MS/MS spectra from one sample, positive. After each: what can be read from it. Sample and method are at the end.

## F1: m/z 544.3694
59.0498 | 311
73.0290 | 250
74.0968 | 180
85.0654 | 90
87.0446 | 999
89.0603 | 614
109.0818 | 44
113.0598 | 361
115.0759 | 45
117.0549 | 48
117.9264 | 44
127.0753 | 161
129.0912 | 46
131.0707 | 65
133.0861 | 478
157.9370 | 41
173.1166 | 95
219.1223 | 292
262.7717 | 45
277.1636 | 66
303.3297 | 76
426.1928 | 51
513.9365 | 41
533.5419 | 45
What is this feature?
Ion C25H54NO11+, likely [M+NH4]+ of C25H50O11; structure open. RT = 6.1 min.
Peak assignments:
  59.0498: C3H7O+
  73.0290: C3H5O2+
  85.0654: C5H9O+
  87.0446: C4H7O2+
  89.0603: C4H9O2+
  113.0598: C6H9O2+
  115.0759: C6H11O2+
  117.0549: C5H9O3+
  127.0753: C7H11O2+
  129.0912: C7H13O2+
  131.0707: C6H11O3+
  133.0861: C6H13O3+
  173.1166: C9H17O3+
  219.1223: C10H19O5+

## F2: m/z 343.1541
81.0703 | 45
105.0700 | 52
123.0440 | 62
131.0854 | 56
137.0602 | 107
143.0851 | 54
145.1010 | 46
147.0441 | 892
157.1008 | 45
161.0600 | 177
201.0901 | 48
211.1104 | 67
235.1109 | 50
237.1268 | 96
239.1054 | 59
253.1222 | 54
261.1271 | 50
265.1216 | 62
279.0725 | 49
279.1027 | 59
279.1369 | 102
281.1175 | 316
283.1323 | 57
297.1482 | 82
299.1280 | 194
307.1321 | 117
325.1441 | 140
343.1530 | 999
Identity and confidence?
Composition C20H23O5+; not identified further. RT = 6.1 min.
Peak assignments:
  81.0703: C6H9+
  105.0700: C8H9+
  123.0440: C7H7O2+
  131.0854: C10H11+
  137.0602: C8H9O2+
  143.0851: C11H11+
  145.1010: C11H13+
  147.0441: C9H7O2+
  157.1008: C12H13+
  161.0600: C10H9O2+
  237.1268: C17H17O+
  253.1222: C17H17O2+
  261.1271: C19H17O+
  279.1027: C18H15O3+
  281.1175: C18H17O3+
  297.1482: C19H21O3+
  299.1280: C18H19O4+
  325.1441: C20H21O4+
  343.1530: C20H23O5+ (precursor)

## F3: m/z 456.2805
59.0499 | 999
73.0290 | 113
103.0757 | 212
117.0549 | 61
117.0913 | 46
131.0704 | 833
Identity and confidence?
Ion C20H42NO10+, likely [M+NH4]+ of C20H38O10; structure open. RT = 6.2 min.
Peak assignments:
  59.0499: C3H7O+
  73.0290: C3H5O2+
  103.0757: C5H11O2+
  117.0549: C5H9O3+
  117.0913: C6H13O2+
  131.0704: C6H11O3+

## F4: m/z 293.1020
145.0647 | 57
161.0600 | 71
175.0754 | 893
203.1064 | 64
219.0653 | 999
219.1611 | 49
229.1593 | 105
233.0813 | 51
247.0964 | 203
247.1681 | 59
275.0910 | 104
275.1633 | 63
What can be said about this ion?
Composition C15H17O6+; not identified further. RT = 6.2 min.
Peak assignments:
  145.0647: C10H9O+
  161.0600: C10H9O2+
  175.0754: C11H11O2+
  203.1064: C13H15O2+
  219.0653: C12H11O4+
  233.0813: C13H13O4+
  247.0964: C14H15O4+
  275.0910: C15H15O5+

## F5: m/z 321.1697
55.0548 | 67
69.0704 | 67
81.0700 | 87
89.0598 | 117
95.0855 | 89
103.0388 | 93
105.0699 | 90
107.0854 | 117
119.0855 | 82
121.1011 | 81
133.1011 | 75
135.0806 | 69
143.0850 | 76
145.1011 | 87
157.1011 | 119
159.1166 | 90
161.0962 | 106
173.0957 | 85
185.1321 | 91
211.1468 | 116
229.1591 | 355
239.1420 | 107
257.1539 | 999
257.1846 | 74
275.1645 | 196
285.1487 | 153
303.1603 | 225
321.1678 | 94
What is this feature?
Ion C18H25O5+, likely [M+H]+ of C18H24O5; structure open. RT = 6.2 min.
Peak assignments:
  55.0548: C4H7+
  69.0704: C5H9+
  81.0700: C6H9+
  95.0855: C7H11+
  103.0388: C4H7O3+
  105.0699: C8H9+
  107.0854: C8H11+
  119.0855: C9H11+
  121.1011: C9H13+
  133.1011: C10H13+
  135.0806: C9H11O+
  143.0850: C11H11+
  145.1011: C11H13+
  157.1011: C12H13+
  159.1166: C12H15+
  161.0962: C11H13O+
  173.0957: C12H13O+
  185.1321: C14H17+
  229.1591: C16H21O+
  257.1539: C17H21O2+
  275.1645: C17H23O3+
  285.1487: C18H21O3+
  303.1603: C18H23O4+
  321.1678: C18H25O5+ (precursor)

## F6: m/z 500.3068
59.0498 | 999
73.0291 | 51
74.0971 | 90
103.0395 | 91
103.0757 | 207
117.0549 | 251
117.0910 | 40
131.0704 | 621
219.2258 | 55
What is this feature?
Ion C22H46NO11+, likely [M+NH4]+ of C22H42O11; structure open. Class: Carboxylic acids and derivatives. RT = 6.2 min.
Peak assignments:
  59.0498: C3H7O+
  73.0291: C3H5O2+
  103.0395: C4H7O3+
  103.0757: C5H11O2+
  117.0549: C5H9O3+
  117.0910: C6H13O2+
  131.0704: C6H11O3+

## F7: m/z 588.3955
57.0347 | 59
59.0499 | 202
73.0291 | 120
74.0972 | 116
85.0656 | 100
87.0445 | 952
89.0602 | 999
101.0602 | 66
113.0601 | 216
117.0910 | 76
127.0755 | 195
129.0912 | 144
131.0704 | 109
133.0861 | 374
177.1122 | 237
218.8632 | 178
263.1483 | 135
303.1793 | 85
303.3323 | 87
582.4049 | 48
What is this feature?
Ion C27H58NO12+, likely [M+NH4]+ of C27H54O12; structure open. Class: Carboxylic acids and derivatives. RT = 6.2 min.
Peak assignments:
  59.0499: C3H7O+
  73.0291: C3H5O2+
  85.0656: C5H9O+
  87.0445: C4H7O2+
  89.0602: C4H9O2+
  101.0602: C5H9O2+
  113.0601: C6H9O2+
  117.0910: C6H13O2+
  127.0755: C7H11O2+
  129.0912: C7H13O2+
  131.0704: C6H11O3+
  133.0861: C6H13O3+
  177.1122: C8H17O4+
  263.1483: C12H23O6+

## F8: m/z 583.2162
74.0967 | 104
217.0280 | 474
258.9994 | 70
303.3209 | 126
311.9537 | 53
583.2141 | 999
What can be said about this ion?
No confident match or formula. RT = 6.3 min

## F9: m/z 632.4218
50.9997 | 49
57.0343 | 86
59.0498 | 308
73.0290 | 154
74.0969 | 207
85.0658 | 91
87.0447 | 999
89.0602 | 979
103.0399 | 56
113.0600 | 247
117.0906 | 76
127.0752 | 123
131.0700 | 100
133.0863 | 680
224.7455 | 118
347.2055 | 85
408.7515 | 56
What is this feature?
Composition C29H62NO13+; not identified further. RT = 6.3 min.
Peak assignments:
  57.0343: C3H5O+
  59.0498: C3H7O+
  73.0290: C3H5O2+
  85.0658: C5H9O+
  87.0447: C4H7O2+
  89.0602: C4H9O2+
  103.0399: C4H7O3+
  113.0600: C6H9O2+
  117.0906: C6H13O2+
  127.0752: C7H11O2+
  131.0700: C6H11O3+
  133.0863: C6H13O3+

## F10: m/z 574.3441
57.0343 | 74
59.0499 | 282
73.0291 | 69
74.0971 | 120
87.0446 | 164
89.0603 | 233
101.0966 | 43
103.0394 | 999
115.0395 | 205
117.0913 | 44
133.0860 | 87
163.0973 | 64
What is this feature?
Ion C25H52NO13+, likely [M+NH4]+ of C25H48O13; structure open. RT = 6.3 min.
Peak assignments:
  57.0343: C3H5O+
  59.0499: C3H7O+
  73.0291: C3H5O2+
  87.0446: C4H7O2+
  89.0603: C4H9O2+
  101.0966: C6H13O+
  103.0394: C4H7O3+
  115.0395: C5H7O3+
  117.0913: C6H13O2+
  133.0860: C6H13O3+
  163.0973: C7H15O4+

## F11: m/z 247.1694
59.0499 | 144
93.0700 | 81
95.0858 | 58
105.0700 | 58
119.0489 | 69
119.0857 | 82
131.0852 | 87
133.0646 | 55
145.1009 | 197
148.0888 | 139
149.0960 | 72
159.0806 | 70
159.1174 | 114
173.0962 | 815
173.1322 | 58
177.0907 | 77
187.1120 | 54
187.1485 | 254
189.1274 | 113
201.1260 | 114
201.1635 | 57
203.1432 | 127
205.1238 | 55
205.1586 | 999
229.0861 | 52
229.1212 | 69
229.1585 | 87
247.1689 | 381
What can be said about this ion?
Composition C16H23O2+; not identified further. RT = 6.3 min.
Peak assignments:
  59.0499: C3H7O+
  93.0700: C7H9+
  95.0858: C7H11+
  105.0700: C8H9+
  119.0489: C8H7O+
  119.0857: C9H11+
  131.0852: C10H11+
  133.0646: C9H9O+
  145.1009: C11H13+
  148.0888: C10H12O+•
  149.0960: C10H13O+
  159.0806: C11H11O+
  159.1174: C12H15+
  173.0962: C12H13O+
  173.1322: C13H17+
  177.0907: C11H13O2+
  187.1120: C13H15O+
  187.1485: C14H19+
  189.1274: C13H17O+
  201.1635: C15H21+
  203.1432: C14H19O+
  205.1586: C14H21O+
  229.1585: C16H21O+
  247.1689: C16H23O2+ (precursor)

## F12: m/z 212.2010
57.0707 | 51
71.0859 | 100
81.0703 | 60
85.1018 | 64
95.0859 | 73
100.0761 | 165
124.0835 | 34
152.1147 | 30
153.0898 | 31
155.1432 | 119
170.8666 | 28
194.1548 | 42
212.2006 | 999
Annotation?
Ion C13H26NO+, likely [M+H]+ of C13H25NO; structure open. RT = 6.3 min.
Peak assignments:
  57.0707: C4H9+
  71.0859: C5H11+
  81.0703: C6H9+
  85.1018: C6H13+
  95.0859: C7H11+
  100.0761: C5H10NO+
  155.1432: C10H19O+
  212.2006: C13H26NO+ (precursor)

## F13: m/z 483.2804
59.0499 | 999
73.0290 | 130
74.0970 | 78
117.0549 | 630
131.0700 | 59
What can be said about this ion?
Composition C22H43O11+; not identified further. Another ion of the same compound would help confirm this. RT = 6.3 min.
Peak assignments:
  59.0499: C3H7O+
  73.0290: C3H5O2+
  117.0549: C5H9O3+
  131.0700: C6H11O3+

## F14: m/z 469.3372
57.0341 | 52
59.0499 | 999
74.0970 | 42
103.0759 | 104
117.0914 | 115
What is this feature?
Composition C23H49O9+; not identified further. Another ion of the same compound would help confirm this. RT = 6.3 min.
Peak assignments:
  57.0341: C3H5O+
  59.0499: C3H7O+
  103.0759: C5H11O2+
  117.0914: C6H13O2+

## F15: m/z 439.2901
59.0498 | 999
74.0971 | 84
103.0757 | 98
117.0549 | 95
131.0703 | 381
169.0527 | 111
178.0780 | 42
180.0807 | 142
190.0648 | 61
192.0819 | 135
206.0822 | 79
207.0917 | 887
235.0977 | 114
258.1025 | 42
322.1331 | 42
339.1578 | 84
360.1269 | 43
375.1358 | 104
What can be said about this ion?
Composition C21H43O9+; not identified further. Another ion of the same compound would help confirm this. RT = 6.4 min.
Peak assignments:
  59.0498: C3H7O+
  103.0757: C5H11O2+
  117.0549: C5H9O3+
  131.0703: C6H11O3+
  235.0977: C13H15O4+

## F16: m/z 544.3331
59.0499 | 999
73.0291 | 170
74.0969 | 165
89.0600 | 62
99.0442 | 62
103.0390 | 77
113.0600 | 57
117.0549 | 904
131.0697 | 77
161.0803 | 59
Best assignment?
Ion C24H50NO12+, likely [M+NH4]+ of C24H46O12; structure open. Class: Carboxylic acids and derivatives. RT = 6.4 min.
Chance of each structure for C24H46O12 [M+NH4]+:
  COC(=O)COCCOCCOCCOCCOCCOCCOCCOCCC(=O)OC(C)(C)C, p=18%
  CCOC(=O)CCOCCOCCOCCOCCOCCOCCOCCOCCC(=O)OCC, p=6%
  CC(C)(C)OC(=O)CCOCCOCCOCCOCCOCCOCCOCCOCCC(=O)O, p=5%
  COC(=O)CCOCCOCCOCCOCCOCCOCCOCCOCC(=O)OC(C)(C)C, p=4%
  none of these, p=67%
Peak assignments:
  59.0499: C3H7O+
  73.0291: C3H5O2+
  89.0600: C4H9O2+
  99.0442: C5H7O2+
  103.0390: C4H7O3+
  113.0600: C6H9O2+
  117.0549: C5H9O3+
  131.0697: C6H11O3+
  161.0803: C7H13O4+

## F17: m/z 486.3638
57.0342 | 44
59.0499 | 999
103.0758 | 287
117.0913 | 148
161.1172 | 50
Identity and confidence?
Ion C23H52NO9+, likely [M+NH4]+ of C23H48O9; structure open. Class: Organooxygen compounds. RT = 6.4 min.
Chance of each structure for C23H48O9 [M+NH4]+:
  CC(O)COC(C)COC(C)COC(C)COC(C)COC(C)COC(C)COCCO (in silico), p=9%
  CC(CO)OCC(C)OCC(C)OCC(C)OCC(C)OCC(C)OCC(C)OCCO (in silico), p=3%
  none of these, p=88%
Peak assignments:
  57.0342: C3H5O+
  59.0499: C3H7O+
  103.0758: C5H11O2+
  117.0913: C6H13O2+
  161.1172: C8H17O3+

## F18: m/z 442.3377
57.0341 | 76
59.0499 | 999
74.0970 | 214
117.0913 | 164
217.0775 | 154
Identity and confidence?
Composition C21H48NO8+; not identified further. Class: Organooxygen compounds. RT = 6.4 min.
Peak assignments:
  57.0341: C3H5O+
  59.0499: C3H7O+
  117.0913: C6H13O2+

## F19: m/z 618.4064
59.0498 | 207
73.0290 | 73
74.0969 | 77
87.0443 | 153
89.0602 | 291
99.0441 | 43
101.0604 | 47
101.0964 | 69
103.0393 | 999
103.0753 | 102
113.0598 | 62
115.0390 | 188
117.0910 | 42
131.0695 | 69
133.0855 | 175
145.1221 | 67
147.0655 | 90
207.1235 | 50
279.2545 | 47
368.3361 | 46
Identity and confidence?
Ion C28H60NO13+, likely [M+NH4]+ of C28H56O13; structure open. Class: Carboxylic acids and derivatives. RT = 6.4 min.
Peak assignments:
  59.0498: C3H7O+
  73.0290: C3H5O2+
  87.0443: C4H7O2+
  89.0602: C4H9O2+
  99.0441: C5H7O2+
  101.0604: C5H9O2+
  101.0964: C6H13O+
  103.0393: C4H7O3+
  103.0753: C5H11O2+
  113.0598: C6H9O2+
  115.0390: C5H7O3+
  117.0910: C6H13O2+
  131.0695: C6H11O3+
  133.0855: C6H13O3+
  145.1221: C8H17O2+
  147.0655: C6H11O4+
  207.1235: C9H19O5+

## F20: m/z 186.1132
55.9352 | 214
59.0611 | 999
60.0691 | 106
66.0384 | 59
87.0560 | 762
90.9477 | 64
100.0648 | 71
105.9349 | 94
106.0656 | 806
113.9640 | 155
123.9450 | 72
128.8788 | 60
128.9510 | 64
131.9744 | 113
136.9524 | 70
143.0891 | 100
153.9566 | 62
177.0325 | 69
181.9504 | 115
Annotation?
Not annotated. RT = 6.4 min

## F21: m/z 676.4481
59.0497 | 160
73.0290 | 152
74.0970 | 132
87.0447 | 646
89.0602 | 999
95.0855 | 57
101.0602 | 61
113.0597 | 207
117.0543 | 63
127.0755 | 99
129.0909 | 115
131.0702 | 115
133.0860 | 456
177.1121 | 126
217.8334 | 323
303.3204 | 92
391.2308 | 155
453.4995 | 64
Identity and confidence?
Ion C31H66NO14+, likely [M+NH4]+ of C31H62O14; structure open. RT = 6.4 min.
Peak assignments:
  59.0497: C3H7O+
  73.0290: C3H5O2+
  87.0447: C4H7O2+
  89.0602: C4H9O2+
  95.0855: C7H11+
  101.0602: C5H9O2+
  113.0597: C6H9O2+
  117.0543: C5H9O3+
  127.0755: C7H11O2+
  129.0909: C7H13O2+
  131.0702: C6H11O3+
  133.0860: C6H13O3+
  177.1121: C8H17O4+

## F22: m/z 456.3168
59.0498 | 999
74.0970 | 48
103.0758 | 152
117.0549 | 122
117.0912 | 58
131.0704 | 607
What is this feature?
Ion C21H46NO9+, likely [M+NH4]+ of C21H42O9; structure open. RT = 6.4 min.
Chance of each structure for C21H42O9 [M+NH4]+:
  CC(O)COC(C)COC(C)COC(C)COC(C)COC(C)COC(C)C(=O)O (in silico), p=6%
  CC(O)COC(C)COC(C)COC(C)COC(C)COC(C)COCCC(=O)O, p=4%
  none of these, p=90%
Peak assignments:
  59.0498: C3H7O+
  103.0758: C5H11O2+
  117.0549: C5H9O3+
  117.0912: C6H13O2+
  131.0704: C6H11O3+

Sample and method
Source given for the study: environmental samples
Mass spectrometer: Q Exactive HF
Preparation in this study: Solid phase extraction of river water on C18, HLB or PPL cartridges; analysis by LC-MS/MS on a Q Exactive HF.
Sample: extract: HLB solid phase extraction; material: river water dissolved organic matter
Project: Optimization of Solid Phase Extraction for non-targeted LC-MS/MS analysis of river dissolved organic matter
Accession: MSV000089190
